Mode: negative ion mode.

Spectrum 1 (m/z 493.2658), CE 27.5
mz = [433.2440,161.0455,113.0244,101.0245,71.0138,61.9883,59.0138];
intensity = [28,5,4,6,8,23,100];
ion = ["","C6H9O5-","C5H5O3-","C4H5O3-","C3H3O2-","","C2H3O2-"]
Interpretation: Composition C23H41O11-; not identified further. Confidence 0.97.

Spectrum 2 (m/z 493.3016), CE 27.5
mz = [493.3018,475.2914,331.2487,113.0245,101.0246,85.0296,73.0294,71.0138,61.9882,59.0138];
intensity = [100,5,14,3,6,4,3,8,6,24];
ion = ["C24H45O10- precursor","C24H43O9- (loss of H2O)","","C5H5O3-","C4H5O3-","C4H5O2-","C3H5O2-","C3H3O2-","","C2H3O2-"]
Interpretation: Composition C24H45O10-; not identified further. Confidence 1.00.

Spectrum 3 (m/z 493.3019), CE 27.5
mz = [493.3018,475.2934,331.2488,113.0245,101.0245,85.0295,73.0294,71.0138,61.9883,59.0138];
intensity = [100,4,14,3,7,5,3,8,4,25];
ion = ["C24H45O10- precursor","C24H43O9- (loss of H2O)","","C5H5O3-","C4H5O3-","C4H5O2-","C3H5O2-","C3H3O2-","","C2H3O2-"]
Interpretation: Composition C24H45O10-; not identified further. Confidence 1.00.

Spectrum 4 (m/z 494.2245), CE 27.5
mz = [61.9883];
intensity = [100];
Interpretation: Not annotated.

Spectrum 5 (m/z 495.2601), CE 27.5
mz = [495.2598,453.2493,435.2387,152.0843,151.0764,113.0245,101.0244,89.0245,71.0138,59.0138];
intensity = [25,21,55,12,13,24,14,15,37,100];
ion = ["C26H39O9- precursor","C24H37O8- (loss of C2H2O)","C24H35O7- (loss of C2H4O2)","C9H12O2-•","C9H11O2-","C5H5O3-","C4H5O3-","C3H5O3-","C3H3O2-","C2H3O2-"]
Interpretation: Composition C26H39O9-; not identified further. Confidence 0.99.

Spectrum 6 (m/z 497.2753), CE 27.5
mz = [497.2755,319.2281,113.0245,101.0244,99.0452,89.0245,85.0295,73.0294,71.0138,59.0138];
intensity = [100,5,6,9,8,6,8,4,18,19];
ion = ["C26H41O9- precursor","C20H31O3- (loss of C6H10O6)","C5H5O3-","C4H5O3-","C5H7O2-","C3H5O3-","C4H5O2-","C3H5O2-","C3H3O2-","C2H3O2-"]
Interpretation: C26H41O9-; most likely C26H42O9 as [M-H]-. No structure assigned. Class: Prenol lipids. Confidence 0.97.

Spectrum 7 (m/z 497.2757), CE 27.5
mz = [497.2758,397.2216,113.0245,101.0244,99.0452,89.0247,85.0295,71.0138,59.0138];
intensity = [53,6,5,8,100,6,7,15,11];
ion = ["C26H41O9- precursor","","C5H5O3-","C4H5O3-","C5H7O2-","C3H5O3-","C4H5O2-","C3H3O2-","C2H3O2-"]
Interpretation: C26H41O9-; most likely C26H42O9 as [M-H]-. No structure assigned. Confidence 0.98.

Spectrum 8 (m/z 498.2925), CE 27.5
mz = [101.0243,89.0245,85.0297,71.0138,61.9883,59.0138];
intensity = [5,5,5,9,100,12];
ion = ["C4H5O3-","C3H5O3-","C4H5O2-","C3H3O2-","","C2H3O2-"]
Interpretation: Level 4: C22H44NO11-.

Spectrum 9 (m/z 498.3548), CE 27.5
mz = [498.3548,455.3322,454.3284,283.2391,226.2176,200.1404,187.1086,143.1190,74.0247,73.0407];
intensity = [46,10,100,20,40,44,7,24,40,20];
ion = ["C26H48N3O6- precursor","","C24H44N3O5- (loss of C2H4O)","C16H31N2O2-","C14H28NO-","C9H18N3O2-","C8H15N2O3-","C7H15N2O-","C2H4NO2-","C2H5N2O-"]
Interpretation: C26H48N3O6-; most likely C26H49N3O6 as [M-H]-. No structure assigned. Confidence 0.97.

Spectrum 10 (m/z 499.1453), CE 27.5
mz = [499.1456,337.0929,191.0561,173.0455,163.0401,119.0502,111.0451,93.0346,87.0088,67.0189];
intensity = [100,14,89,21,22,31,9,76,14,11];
ion = ["C22H27O13- precursor","C16H17O8- (loss of C6H10O5)","C7H11O6-","C7H9O5-","C9H7O3-","C8H7O-","C6H7O2-","C6H5O-","C3H3O3-","C4H3O-"]
Interpretation: C22H27O13-; most likely C22H28O13 as [M-H]-. No structure assigned. Confidence 1.00.

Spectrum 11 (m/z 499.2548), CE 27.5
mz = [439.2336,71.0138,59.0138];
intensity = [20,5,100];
ion = ["C23H35O8- (loss of C2H4O2)","C3H3O2-","C2H3O2-"]
Interpretation: Precursor ion composition C25H39O10-; no structure assigned.

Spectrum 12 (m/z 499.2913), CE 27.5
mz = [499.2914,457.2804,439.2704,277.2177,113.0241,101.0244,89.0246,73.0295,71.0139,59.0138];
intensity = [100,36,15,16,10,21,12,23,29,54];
ion = ["C26H43O9- precursor","","C24H39O7- (loss of C2H4O2)","C18H29O2-","C5H5O3-","C4H5O3-","C3H5O3-","C3H5O2-","C3H3O2-","C2H3O2-"]
Interpretation: Composition C26H43O9-; not identified further. Confidence 0.98.

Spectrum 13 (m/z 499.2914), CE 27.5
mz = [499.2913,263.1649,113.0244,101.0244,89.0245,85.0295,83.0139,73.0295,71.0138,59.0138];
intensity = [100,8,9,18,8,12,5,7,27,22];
ion = ["C26H43O9- precursor","","C5H5O3-","C4H5O3-","C3H5O3-","C4H5O2-","C4H3O2-","C3H5O2-","C3H3O2-","C2H3O2-"]
Interpretation: C26H43O9-; most likely C26H44O9 as [M-H]-. No structure assigned. Confidence 0.96.

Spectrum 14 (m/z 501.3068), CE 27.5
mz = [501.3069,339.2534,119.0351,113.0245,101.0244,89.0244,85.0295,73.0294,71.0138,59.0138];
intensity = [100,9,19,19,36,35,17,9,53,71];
ion = ["C26H45O9- precursor","","C4H7O4-","C5H5O3-","C4H5O3-","C3H5O3-","C4H5O2-","C3H5O2-","C3H3O2-","C2H3O2-"]
Interpretation: C26H45O9-; most likely C26H46O9 as [M-H]-. No structure assigned. Confidence 0.97.

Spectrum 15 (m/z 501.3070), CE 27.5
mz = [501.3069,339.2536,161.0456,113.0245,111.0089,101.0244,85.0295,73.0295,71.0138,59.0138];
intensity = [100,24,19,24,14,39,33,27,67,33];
ion = ["C26H45O9- precursor","","C6H9O5-","C5H5O3-","C5H3O3-","C4H5O3-","C4H5O2-","C3H5O2-","C3H3O2-","C2H3O2-"]
Interpretation: Composition C26H45O9-; not identified further. Confidence 0.98.

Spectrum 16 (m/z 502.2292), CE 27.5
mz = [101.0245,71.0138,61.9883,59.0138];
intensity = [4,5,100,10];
ion = ["C4H5O3-","C3H3O2-","","C2H3O2-"]
Interpretation: Formula only (level 4): ion C23H36NO11-; adduct uncertain.

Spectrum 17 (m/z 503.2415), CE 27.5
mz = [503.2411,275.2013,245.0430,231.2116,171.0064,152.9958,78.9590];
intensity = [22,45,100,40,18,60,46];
ion = ["C24H40O9P- precursor","","C6H14O8P-","C17H27-","C3H8O6P-","C3H6O5P-","O3P-"]
Interpretation: [M-H]- of LPG 18:4, C24H41O9P (rule-based lipid annotation).

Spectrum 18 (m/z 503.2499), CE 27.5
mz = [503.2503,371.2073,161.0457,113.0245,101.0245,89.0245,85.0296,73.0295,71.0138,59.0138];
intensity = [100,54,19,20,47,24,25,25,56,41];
ion = ["C24H39O11- precursor","C19H31O7- (loss of C5H8O4)","C6H9O5-","C5H5O3-","C4H5O3-","C3H5O3-","C4H5O2-","C3H5O2-","C3H3O2-","C2H3O2-"]
Interpretation: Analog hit: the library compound | CC1(C)C2CC=C(COC3OC(COC4OCC(O)(CO)C4O)C(O)C(O)C3O)C1C2 | [M-H]- | delta +58.0419 | +C3H6O. So [M-H]- of C24H40O11.

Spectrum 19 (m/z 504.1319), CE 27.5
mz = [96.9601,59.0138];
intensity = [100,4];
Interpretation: Unassigned.

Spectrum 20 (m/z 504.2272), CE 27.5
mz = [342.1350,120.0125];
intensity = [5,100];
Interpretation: Unassigned.

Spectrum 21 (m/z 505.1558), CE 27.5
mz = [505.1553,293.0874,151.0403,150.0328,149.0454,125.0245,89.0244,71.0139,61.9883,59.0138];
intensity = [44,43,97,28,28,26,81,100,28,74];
ion = ["C21H29O14- precursor","","C8H7O3-","C8H6O3-•","C5H9O5-","C6H5O3-","C3H5O3-","C3H3O2-","","C2H3O2-"]
Interpretation: Composition C21H29O14-; not identified further. Confidence 1.00.

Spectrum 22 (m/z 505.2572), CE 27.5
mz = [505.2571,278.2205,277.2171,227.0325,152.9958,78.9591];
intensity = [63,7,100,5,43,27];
ion = ["C24H42O9P- precursor","","","C6H12O7P-","C3H6O5P-","O3P-"]
Interpretation: Lipid: LPG 18:3 (C24H43O9P, [M-H]-). The chain is known only by its carbons and double bonds.

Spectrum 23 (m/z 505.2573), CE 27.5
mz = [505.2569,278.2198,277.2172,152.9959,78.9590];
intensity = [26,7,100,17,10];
ion = ["C24H42O9P- precursor","","C18H29O2-","C3H6O5P-","O3P-"]
Interpretation: [M-H]- of LPG 18:3, C24H43O9P (rule-based lipid annotation).

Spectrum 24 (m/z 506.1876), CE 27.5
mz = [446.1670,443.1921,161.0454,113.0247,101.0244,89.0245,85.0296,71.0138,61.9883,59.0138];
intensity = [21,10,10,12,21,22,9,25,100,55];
ion = ["C19H28NO11- (loss of C2H4O2)","","C6H9O5-","C5H5O3-","C4H5O3-","C3H5O3-","C4H5O2-","C3H3O2-","","C2H3O2-"]
Interpretation: Formula only (level 4): ion C21H32NO13-; adduct uncertain.

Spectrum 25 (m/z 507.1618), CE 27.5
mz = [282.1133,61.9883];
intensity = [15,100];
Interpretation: No confident match or formula.

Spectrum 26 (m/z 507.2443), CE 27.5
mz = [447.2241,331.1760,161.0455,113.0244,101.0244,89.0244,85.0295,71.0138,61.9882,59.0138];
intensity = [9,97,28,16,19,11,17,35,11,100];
ion = ["C21H35O10- (loss of C2H4O2)","","C6H9O5-","C5H5O3-","C4H5O3-","C3H5O3-","C4H5O2-","C3H3O2-","","C2H3O2-"]
Interpretation: Composition C23H39O12-; not identified further. Confidence 0.96.

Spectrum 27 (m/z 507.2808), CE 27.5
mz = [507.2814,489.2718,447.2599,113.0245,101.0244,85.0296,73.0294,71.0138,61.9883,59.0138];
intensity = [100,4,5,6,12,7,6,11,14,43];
ion = ["C24H43O11- precursor","C24H41O10- (loss of H2O)","C22H39O9- (loss of C2H4O2)","C5H5O3-","C4H5O3-","C4H5O2-","C3H5O2-","C3H3O2-","","C2H3O2-"]
Interpretation: Composition C24H43O11-; not identified further. Confidence 0.99.

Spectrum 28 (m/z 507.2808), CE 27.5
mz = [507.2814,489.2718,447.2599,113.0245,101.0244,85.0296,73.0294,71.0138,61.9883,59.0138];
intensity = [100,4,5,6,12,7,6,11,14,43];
ion = ["C24H43O11- precursor","C24H41O10- (loss of H2O)","C22H39O9- (loss of C2H4O2)","C5H5O3-","C4H5O3-","C4H5O2-","C3H5O2-","C3H3O2-","","C2H3O2-"]
Interpretation: Composition C24H43O11-; not identified further. Confidence 0.99.

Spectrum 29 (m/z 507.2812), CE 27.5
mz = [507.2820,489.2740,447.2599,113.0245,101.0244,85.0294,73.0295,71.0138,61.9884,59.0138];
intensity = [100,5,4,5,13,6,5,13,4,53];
ion = ["C24H43O11- precursor","","C22H39O9- (loss of C2H4O2)","C5H5O3-","C4H5O3-","C4H5O2-","C3H5O2-","C3H3O2-","","C2H3O2-"]
Interpretation: Level 3: related to the [M+CH3COO]- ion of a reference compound, CC(O)C=CC1C(C)C(OC2OC(CO)C(O)C(O)C2O)C(O)CC1(C)C, with +C3H6O (+58.0419 Da). Formula C22H40O9, [M+CH3COO]-. The scaffold is a hypothesis.

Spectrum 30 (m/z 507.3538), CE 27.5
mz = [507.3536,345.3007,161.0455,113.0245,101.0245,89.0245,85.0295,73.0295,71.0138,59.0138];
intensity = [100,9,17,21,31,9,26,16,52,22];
ion = ["C26H51O9- precursor","","C6H9O5-","C5H5O3-","C4H5O3-","C3H5O3-","C4H5O2-","C3H5O2-","C3H3O2-","C2H3O2-"]
Interpretation: C26H51O9-; most likely C26H52O9 as [M-H]-. No structure assigned. Confidence 0.99.

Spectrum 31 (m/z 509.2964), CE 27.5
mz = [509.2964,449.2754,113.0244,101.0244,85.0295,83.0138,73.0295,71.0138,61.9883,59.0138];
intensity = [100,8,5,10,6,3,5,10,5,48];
ion = ["C24H45O11- precursor","C22H41O9- (loss of C2H4O2)","C5H5O3-","C4H5O3-","C4H5O2-","C4H3O2-","C3H5O2-","C3H3O2-","","C2H3O2-"]
Interpretation: Composition C24H45O11-; not identified further. Confidence 1.00.

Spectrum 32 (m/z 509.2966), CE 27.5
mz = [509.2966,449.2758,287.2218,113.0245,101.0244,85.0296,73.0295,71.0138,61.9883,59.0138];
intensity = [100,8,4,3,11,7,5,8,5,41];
ion = ["C24H45O11- precursor","C22H41O9- (loss of C2H4O2)","","C5H5O3-","C4H5O3-","C4H5O2-","C3H5O2-","C3H3O2-","","C2H3O2-"]
Interpretation: Composition C24H45O11-; not identified further. Confidence 1.00.

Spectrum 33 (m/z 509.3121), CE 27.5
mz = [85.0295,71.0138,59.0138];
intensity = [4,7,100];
ion = ["C4H5O2-","C3H3O2-","C2H3O2-"]
Interpretation: C28H45O8-; most likely C28H46O8 as [M-H]-. No structure assigned. Confidence 0.90.

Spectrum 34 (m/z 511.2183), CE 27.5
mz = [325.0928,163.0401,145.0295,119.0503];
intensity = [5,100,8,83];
ion = ["C15H17O8- (loss of C10H18O3)","C9H7O3-","C9H5O2-","C8H7O-"]
Interpretation: C25H35O11-; most likely C25H36O11 as [M-H]-. No structure assigned. Confidence 0.98.

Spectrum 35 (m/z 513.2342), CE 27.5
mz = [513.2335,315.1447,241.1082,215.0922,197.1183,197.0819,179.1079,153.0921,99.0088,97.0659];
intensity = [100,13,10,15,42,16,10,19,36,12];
ion = ["C25H37O11- precursor","","C12H17O5-","C10H15O5-","C11H17O3-","C10H13O4-","C11H15O2-","C9H13O2-","C4H3O3-","C6H9O-"]
Interpretation: C25H37O11-; most likely C25H38O11 as [M-H]-. No structure assigned. Confidence 0.99.

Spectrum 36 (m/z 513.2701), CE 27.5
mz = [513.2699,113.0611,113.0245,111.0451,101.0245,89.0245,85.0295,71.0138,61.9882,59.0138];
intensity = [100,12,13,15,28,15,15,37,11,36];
ion = ["C26H41O10- precursor","C6H9O2-","C5H5O3-","C6H7O2-","C4H5O3-","C3H5O3-","C4H5O2-","C3H3O2-","","C2H3O2-"]
Interpretation: Composition C26H41O10-; not identified further. Confidence 0.99.

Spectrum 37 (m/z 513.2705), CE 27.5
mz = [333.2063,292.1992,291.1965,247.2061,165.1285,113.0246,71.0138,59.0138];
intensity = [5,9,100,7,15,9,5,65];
ion = ["","","C18H27O3-","","C11H17O-","C5H5O3-","C3H3O2-","C2H3O2-"]
Interpretation: Composition C26H41O10-; not identified further. Confidence 0.99.

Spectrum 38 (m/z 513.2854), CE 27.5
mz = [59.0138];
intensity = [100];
ion = ["C2H3O2-"]
Interpretation: Composition C30H41O7-; not identified further. Confidence 0.94.

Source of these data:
Species named by the depositors: Lycium chinense
Acquired on: Q Exactive
Study: Reference metabolome of Lycium chinense, several tissues, redundant spectra removed
